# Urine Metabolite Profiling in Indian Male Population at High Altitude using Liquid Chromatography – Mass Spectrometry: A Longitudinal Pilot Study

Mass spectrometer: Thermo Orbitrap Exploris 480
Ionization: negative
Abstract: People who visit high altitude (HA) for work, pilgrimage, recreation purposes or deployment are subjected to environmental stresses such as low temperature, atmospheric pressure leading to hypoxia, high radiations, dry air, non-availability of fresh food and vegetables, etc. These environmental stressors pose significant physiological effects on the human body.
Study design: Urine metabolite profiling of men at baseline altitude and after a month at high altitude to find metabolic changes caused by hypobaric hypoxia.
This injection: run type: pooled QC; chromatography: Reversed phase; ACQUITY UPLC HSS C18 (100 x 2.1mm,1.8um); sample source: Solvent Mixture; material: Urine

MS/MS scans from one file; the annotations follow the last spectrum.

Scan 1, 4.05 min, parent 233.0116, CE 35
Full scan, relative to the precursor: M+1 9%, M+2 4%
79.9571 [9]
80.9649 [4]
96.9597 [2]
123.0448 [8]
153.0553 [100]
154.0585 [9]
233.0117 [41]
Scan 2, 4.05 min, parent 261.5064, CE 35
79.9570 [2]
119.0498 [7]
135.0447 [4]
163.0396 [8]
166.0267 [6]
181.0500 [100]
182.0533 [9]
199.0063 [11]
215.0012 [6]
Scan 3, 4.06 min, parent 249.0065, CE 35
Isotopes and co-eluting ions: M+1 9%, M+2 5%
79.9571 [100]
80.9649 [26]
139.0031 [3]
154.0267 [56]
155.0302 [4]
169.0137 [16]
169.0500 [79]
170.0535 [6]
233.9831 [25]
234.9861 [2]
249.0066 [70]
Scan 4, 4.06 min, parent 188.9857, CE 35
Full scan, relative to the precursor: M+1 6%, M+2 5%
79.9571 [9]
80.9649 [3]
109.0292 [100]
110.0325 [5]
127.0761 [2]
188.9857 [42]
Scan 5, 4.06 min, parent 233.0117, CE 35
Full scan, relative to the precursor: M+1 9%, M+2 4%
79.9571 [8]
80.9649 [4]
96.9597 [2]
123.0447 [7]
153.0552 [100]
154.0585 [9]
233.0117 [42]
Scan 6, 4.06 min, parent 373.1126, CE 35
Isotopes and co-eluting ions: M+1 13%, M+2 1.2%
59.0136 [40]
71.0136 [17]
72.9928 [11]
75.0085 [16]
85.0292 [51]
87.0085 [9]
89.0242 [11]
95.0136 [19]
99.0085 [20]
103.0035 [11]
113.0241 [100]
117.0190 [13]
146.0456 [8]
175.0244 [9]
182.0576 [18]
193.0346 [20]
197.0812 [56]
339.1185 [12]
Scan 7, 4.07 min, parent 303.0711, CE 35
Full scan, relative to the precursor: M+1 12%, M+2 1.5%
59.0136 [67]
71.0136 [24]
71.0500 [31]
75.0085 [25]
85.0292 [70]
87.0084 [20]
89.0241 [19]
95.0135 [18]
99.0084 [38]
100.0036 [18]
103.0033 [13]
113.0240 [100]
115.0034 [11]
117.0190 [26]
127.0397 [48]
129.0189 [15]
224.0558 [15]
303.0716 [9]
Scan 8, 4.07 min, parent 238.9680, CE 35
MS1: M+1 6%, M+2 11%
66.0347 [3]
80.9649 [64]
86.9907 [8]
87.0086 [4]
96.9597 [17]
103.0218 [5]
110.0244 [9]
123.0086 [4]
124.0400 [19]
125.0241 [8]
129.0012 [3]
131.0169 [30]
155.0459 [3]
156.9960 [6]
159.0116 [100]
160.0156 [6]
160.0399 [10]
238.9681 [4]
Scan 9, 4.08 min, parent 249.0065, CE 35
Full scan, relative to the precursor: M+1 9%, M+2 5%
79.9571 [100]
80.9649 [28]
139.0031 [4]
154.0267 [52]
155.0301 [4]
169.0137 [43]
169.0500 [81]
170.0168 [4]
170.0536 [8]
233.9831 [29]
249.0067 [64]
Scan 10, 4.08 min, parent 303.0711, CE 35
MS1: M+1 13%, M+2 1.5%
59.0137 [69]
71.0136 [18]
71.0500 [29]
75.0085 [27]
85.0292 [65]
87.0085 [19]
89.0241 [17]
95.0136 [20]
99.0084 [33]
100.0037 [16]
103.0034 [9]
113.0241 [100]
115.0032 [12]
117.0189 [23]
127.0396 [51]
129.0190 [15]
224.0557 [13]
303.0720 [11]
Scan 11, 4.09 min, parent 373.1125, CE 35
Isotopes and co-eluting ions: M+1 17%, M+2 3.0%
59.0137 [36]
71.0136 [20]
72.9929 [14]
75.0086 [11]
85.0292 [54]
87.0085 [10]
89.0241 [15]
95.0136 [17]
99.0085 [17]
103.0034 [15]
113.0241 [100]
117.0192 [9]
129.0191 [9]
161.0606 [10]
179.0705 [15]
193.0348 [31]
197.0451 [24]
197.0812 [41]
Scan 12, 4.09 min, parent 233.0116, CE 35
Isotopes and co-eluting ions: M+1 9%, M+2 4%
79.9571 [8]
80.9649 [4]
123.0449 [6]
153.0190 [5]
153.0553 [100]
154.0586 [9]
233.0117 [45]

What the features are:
1 (233.0116): Ion C8H9O6S-, likely [M-H]- of C8H10O6S; structure open. Class: Organic sulfuric acids and derivatives.
Fragment ions: 80.9649: HO3S- (loss of C8H8O3); 123.0448: C7H7O2- (loss of CH2O4S); 153.0553: C8H9O3- (loss of SO3); 233.0117: C8H9O6S- precursor
Candidates for C8H10O6S [M-H]-, with the chance of each: Hydroxy Tyrosol 4-Sulfate, O=S(=O)(O)Oc1ccc(CCO)cc1O 0.09; Hydroxytyrosol 3'-sulfate, O=S(=O)(O)Oc1cc(CCO)ccc1O 0.06; none of these 0.85
2 (261.5064): No annotation.
3 (249.0065): Ion C8H9O7S-, likely [M-H]- of C8H10O7S; structure open.
Fragment ions: 80.9649: HO3S- (loss of C8H8O4); 154.0267: C7H6O4-•; 169.0137: C7H5O5- (loss of CH4O2S); 169.0500: C8H9O4- (loss of SO3); 233.9831: C7H6O7S-•; 249.0066: C8H9O7S- precursor
Candidates for C8H10O7S [M-H]-, with the chance of each: COc1cc(O)cc(OC)c1OS(=O)(=O)O (in silico) 0.06; COc1cc(OS(=O)(=O)O)cc(OC)c1O (in silico) 0.06; none of these 0.88
4 (188.9857): Ion C6H5O5S-, likely [M-H]- of C6H6O5S; structure open.
Fragment ions: 109.0292: C6H5O2- (loss of SO3); 188.9857: C6H5O5S- precursor
Candidates for C6H6O5S [M-H]-, with the chance of each: Pyrocatechol sulfate, O=S(=O)(O)Oc1ccccc1O 0.27; Quinol sulfate, O=S(=O)(O)Oc1ccc(O)cc1 0.05; none of these 0.68
5 (233.0117): Ion C8H9O6S-, likely [M-H]- of C8H10O6S; structure open. Class: Organic sulfuric acids and derivatives. (p = 1.00).
Fragment ions: 123.0447: C7H7O2- (loss of CH2O4S); 153.0552: C8H9O3- (loss of SO3); 233.0117: C8H9O6S- precursor
Candidates for C8H10O6S [M-H]-, with the chance of each: Hydroxy Tyrosol 4-Sulfate, O=S(=O)(O)Oc1ccc(CCO)cc1O 0.09; Hydroxytyrosol 3'-sulfate, O=S(=O)(O)Oc1cc(CCO)ccc1O 0.06; none of these 0.85
6 (373.1126): Ion C16H21O10-, likely [M-H]- of C16H22O10; structure open. Class: Organooxygen compounds. (p = 0.98).
Fragment ions: 59.0136: C2H3O2-; 71.0136: C3H3O2-; 72.9928: C2HO3-; 75.0085: C2H3O3-; 85.0292: C4H5O2-; 87.0085: C3H3O3-; 89.0242: C3H5O3-; 95.0136: C5H3O2-; 99.0085: C4H3O3-; 103.0035: C3H3O4-; 113.0241: C5H5O3-; 117.0190: C4H5O4-; 175.0244: C6H7O6- (loss of C10H14O4); 182.0576: C9H10O4-•; 193.0346: C6H9O7- (loss of C10H12O3); 197.0812: C10H13O4- (loss of C6H8O6)
7 (303.0711): Ion C12H15O9-, likely [M-H]- of C12H16O9; structure open. (p = 0.99).
Fragment ions: 59.0136: C2H3O2-; 71.0136: C3H3O2-; 71.0500: C4H7O-; 75.0085: C2H3O3-; 85.0292: C4H5O2-; 87.0084: C3H3O3-; 89.0241: C3H5O3-; 95.0135: C5H3O2-; 99.0084: C4H3O3-; 103.0033: C3H3O4-; 113.0240: C5H5O3- (loss of C7H10O6); 115.0034: C4H3O4- (loss of C8H12O5); 117.0190: C4H5O4- (loss of C8H10O5); 127.0397: C6H7O3- (loss of C6H8O6); 129.0189: C5H5O4- (loss of C7H10O5); 303.0716: C12H15O9- precursor
Candidates for C12H16O9 [M-H]-, with the chance of each: CC1=C(OC2OC(C(=O)O)C(O)C(O)C2O)C(=O)C(C)O1 (in silico) 0.16; none of these 0.84
8 (238.9680): Ion C6H7O6S2-, likely [M-H]- of C6H8O6S2; structure open. (p = 0.95).
Fragment ions: 80.9649: HO3S- (loss of C6H6O3S); 86.9907: C3H3OS- (loss of C3H4O5S); 87.0086: C3H3O3- (loss of C3H4O3S2); 96.9597: HO4S- (loss of C6H6O2S); 103.0218: C4H7OS- (loss of C2O5S); 125.0241: C6H5O3- (loss of H2O3S2); 131.0169: C5H7O2S- (loss of CO4S); 156.9960: C6H5O3S- (loss of H2O3S); 159.0116: C6H7O3S- (loss of SO3); 238.9681: C6H7O6S2- precursor
9 (249.0065): Ion C8H9O7S-, likely [M-H]- of C8H10O7S; structure open. Class: Organic sulfuric acids and derivatives. (p = 1.00).
Fragment ions: 80.9649: HO3S- (loss of C8H8O4); 154.0267: C7H6O4-•; 169.0137: C7H5O5- (loss of CH4O2S); 169.0500: C8H9O4- (loss of SO3); 233.9831: C7H6O7S-•; 249.0067: C8H9O7S- precursor
Candidates for C8H10O7S [M-H]-, with the chance of each: COc1cc(O)cc(OC)c1OS(=O)(=O)O (in silico) 0.06; COc1cc(OS(=O)(=O)O)cc(OC)c1O (in silico) 0.06; none of these 0.88
10 (303.0711): Ion C12H15O9-, likely [M-H]- of C12H16O9; structure open. Class: Organooxygen compounds. (p = 0.99).
Fragment ions: 59.0137: C2H3O2-; 71.0136: C3H3O2-; 71.0500: C4H7O-; 75.0085: C2H3O3-; 85.0292: C4H5O2-; 87.0085: C3H3O3-; 89.0241: C3H5O3-; 95.0136: C5H3O2-; 99.0084: C4H3O3-; 103.0034: C3H3O4-; 113.0241: C5H5O3- (loss of C7H10O6); 115.0032: C4H3O4- (loss of C8H12O5); 117.0189: C4H5O4- (loss of C8H10O5); 127.0396: C6H7O3- (loss of C6H8O6); 129.0190: C5H5O4- (loss of C7H10O5); 303.0720: C12H15O9- precursor
Candidates for C12H16O9 [M-H]-, with the chance of each: CC1=C(OC2OC(C(=O)O)C(O)C(O)C2O)C(=O)C(C)O1 (in silico) 0.16; none of these 0.84
11 (373.1125): Ion C16H21O10-, likely [M-H]- of C16H22O10; structure open. (p = 0.96).
Fragment ions: 59.0137: C2H3O2-; 71.0136: C3H3O2-; 72.9929: C2HO3-; 75.0086: C2H3O3-; 85.0292: C4H5O2-; 87.0085: C3H3O3-; 89.0241: C3H5O3-; 95.0136: C5H3O2-; 99.0085: C4H3O3-; 103.0034: C3H3O4-; 113.0241: C5H5O3-; 117.0192: C4H5O4-; 129.0191: C5H5O4-; 161.0606: C10H9O2-; 179.0705: C10H11O3- (loss of C6H10O7); 193.0348: C6H9O7- (loss of C10H12O3); 197.0451: C9H9O5- (loss of C7H12O5); 197.0812: C10H13O4- (loss of C6H8O6)
12 (233.0116): Ion C8H9O6S-, likely [M-H]- of C8H10O6S; structure open.
Fragment ions: 123.0449: C7H7O2- (loss of CH2O4S); 153.0190: C7H5O4- (loss of CH4O2S); 153.0553: C8H9O3- (loss of SO3); 233.0117: C8H9O6S- precursor
Candidates for C8H10O6S [M-H]-, with the chance of each: Hydroxy Tyrosol 4-Sulfate, O=S(=O)(O)Oc1ccc(CCO)cc1O 0.09; Hydroxytyrosol 3'-sulfate, O=S(=O)(O)Oc1cc(CCO)ccc1O 0.06; none of these 0.85
